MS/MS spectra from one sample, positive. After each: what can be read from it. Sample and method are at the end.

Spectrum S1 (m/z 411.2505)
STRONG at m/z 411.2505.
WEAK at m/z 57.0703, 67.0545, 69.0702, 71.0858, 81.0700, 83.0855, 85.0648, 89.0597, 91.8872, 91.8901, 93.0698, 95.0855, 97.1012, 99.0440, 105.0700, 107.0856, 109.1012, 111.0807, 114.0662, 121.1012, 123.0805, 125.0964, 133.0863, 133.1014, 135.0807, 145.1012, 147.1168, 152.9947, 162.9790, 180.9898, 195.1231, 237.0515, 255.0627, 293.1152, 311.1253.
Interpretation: Composition C24H36NaO4+; not identified further. Another ion of the same compound would help confirm this. (p = 0.91). Retention 286 s.

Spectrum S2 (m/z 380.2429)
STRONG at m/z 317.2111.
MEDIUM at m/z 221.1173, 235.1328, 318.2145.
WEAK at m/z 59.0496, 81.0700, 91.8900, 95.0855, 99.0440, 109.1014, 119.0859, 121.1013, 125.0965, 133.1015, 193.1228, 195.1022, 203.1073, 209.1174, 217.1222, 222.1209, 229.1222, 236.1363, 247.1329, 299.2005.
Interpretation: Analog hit: methyl (4aR)-5,6-dihydroxy-1,1-dimethyl-7-propan-2-yl-2,3,4,9,10,10a-hexahydrophenanthrene-4a-carboxylate | COC(=O)C12CCCC(C)(C)C1CCc1cc(C(C)C)c(O)c(O)c12 | [M+NH4]+ | delta +15.9949 | +O. Ion C21H34NO5+, neutral C21H30O5. The formula is firmer than the structure. Retention 287 s.

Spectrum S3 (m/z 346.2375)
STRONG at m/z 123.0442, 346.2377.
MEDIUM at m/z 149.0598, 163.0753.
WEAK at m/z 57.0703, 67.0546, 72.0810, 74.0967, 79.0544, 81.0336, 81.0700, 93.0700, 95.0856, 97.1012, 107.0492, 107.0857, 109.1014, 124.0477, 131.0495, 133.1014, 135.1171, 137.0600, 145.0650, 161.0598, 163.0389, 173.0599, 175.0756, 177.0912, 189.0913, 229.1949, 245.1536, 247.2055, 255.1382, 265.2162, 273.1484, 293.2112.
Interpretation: C21H32NO3+; most likely C21H31NO3 as [M+H]+. No structure assigned. Class: Phenols. (p = 0.95). Retention 290 s.
Ranked candidates for C21H31NO3 [M+H]+: 0.21 CC(C)CNC(=O)C=CC=CCCCCCCc1ccc(O)c(O)c1 (in silico) | 0.79 not listed

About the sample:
Organism: Homo sapiens
Acquired on: Q Exactive
Study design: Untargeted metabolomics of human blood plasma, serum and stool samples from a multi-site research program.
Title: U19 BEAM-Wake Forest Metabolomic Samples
